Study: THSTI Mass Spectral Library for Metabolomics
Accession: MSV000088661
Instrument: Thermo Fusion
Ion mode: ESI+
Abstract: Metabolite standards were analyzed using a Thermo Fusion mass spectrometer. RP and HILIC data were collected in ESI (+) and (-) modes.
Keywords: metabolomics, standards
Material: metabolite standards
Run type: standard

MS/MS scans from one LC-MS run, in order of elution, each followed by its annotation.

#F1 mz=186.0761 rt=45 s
strong (>30%): 96.0446 [C5H6NO+] 138.0551 [C7H8NO2+]
medium (5-30%): 81.0337 [C5H5O+] 84.0451 [C4H6NO+] 97.0286 [C5H5O2+] 98.0602 [C5H8NO+] 109.0286 [C6H5O2+] 126.0551 [C6H8NO2+] 144.0656 [C6H10NO3+]
weak (<5%): 99.0448 [C5H7O2+]
Identity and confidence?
The ion is C8H12NO4+.

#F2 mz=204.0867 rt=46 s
strong (>30%): 84.0451 [C4H6NO+] 96.0446 [C5H6NO+] 126.0551 [C6H8NO2+] 138.0551 [C7H8NO2+]
medium (5-30%): 97.0286 [C5H5O2+] 98.0602 [C5H8NO+] 109.0285 [C6H5O2+] 144.0656 [C6H10NO3+]
weak (<5%): 80.0502 [C5H6N+] 81.0337 [C5H5O+] 99.0448 [C5H7O2+] 108.0446 [C6H6NO+] 114.0559 [C5H8NO2+] 127.0400 [C6H7O3+] 139.0585
Best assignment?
Level 2: N-acetylglucosamine | C8H15NO6 | [M+H-H2O]+ | CC(O)=NC1C(O)OC(CO)C(O)C1O Could also be N-Acetyl-D-Mannosamine (CC(=O)NC(C=O)C(O)C(O)C(O)CO). Class: Organooxygen compounds.

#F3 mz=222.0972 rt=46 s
strong (>30%): 84.0446 [C4H6NO+] 126.0551 [C6H8NO2+] 138.0551 [C7H8NO2+]
medium (5-30%): 96.0446 [C5H6NO+] 97.0286 [C5H5O2+] 98.0608 [C5H8NO+] 109.0292 [C6H5O2+] 144.0656 [C6H10NO3+]
weak (<5%): 81.0340
What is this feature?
Likely formula C8H15NO6 ([M+H]+, ion C8H16NO6+). Likely class: Organooxygen compounds.
Chance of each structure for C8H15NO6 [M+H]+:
- N-acetylglucosamine, CC(=O)NC1C(O)OC(CO)C(O)C1O: 0.37
- N-Acetyl-D-Mannosamine, CC(=O)NC(C=O)C(O)C(O)C(O)CO: 0.11
- CC(=O)NC(C(=O)C(O)CO)C(O)CO: 0.04
- other: 0.48

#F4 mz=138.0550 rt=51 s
strong (>30%): 95.0857 96.0446 [C5H6NO+]
medium (5-30%): 79.0545 [C6H7+] 81.0705 93.0706
weak (<5%): 82.0657 [C5H8N+] 90.9481 95.0499 [C6H7O+] 96.0895
Which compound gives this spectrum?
The ion is C7H8NO2+. May be an in-source fragment.

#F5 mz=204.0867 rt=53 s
strong (>30%): 84.0446 [C4H6NO+] 96.0446 [C5H6NO+] 138.0551 [C7H8NO2+]
medium (5-30%): 97.0287 [C5H5O2+] 98.0602 [C5H8NO+] 109.0293 [C6H5O2+] 126.0551 [C6H8NO2+] 144.0656 [C6H10NO3+]
weak (<5%): 81.0342 [C5H5O+]
Annotation?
N-acetylglucosamine, C8H15NO6, [M+H-H2O]+, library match (level 2). SMILES CC(O)=NC1C(O)OC(CO)C(O)C1O Could also be N-Acetyl-D-Mannosamine (CC(=O)NC(C=O)C(O)C(O)C(O)CO). Belongs to Organic oxygen compounds / Organooxygen compounds.

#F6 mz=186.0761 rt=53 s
strong (>30%): 96.0446 [C5H6NO+] 98.0608 [C5H8NO+] 126.0558 [C6H8NO2+] 138.0550 [C7H8NO2+]
medium (5-30%): 81.0340 [C5H5O+] 84.0449 [C4H6NO+] 97.0291 [C5H5O2+] 98.0577 109.0291 [C6H5O2+] 116.9725 121.9337 144.0666 [C6H10NO3+]
weak (<5%): 89.8702
What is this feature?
The ion is C8H12NO4+. Likely class: Organooxygen compounds.
Chance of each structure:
- N-acetylglucosamine, CC(=O)NC1C(O)OC(CO)C(O)C1O as [M+H-2H2O]+: 0.30
- N-Acetyl-D-Mannosamine, CC(=O)NC(C=O)C(O)C(O)C(O)CO as [M+H-2H2O]+: 0.13
- CC(=O)NC1C2OCC(O2)C(O)C1O as [M+H-H2O]+: 0.09
- 2-Acetamidoglucal, CC(=O)NC1=COC(CO)C(O)C1O as [M+H-H2O]+: 0.08
- CC(=O)NC1=CC(O)C(CO)OC1O as [M+H-H2O]+: 0.06
- other: 0.34

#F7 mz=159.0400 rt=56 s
strong (>30%): 88.0400 [C3H6NO2+] 99.0078 [C4H3O3+] 113.0347 [C4H5N2O2+]
medium (5-30%): 87.0561 [C3H7N2O+] 98.0238 [C4H4NO2+] 116.0344 [C4H6NO3+]
weak (<5%): 113.9646 117.0406
Identity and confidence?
The ion is C5H7N2O4+.

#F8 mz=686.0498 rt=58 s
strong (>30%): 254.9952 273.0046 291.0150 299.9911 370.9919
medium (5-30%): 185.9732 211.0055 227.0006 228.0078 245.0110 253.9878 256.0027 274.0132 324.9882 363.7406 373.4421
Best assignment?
Unknown.
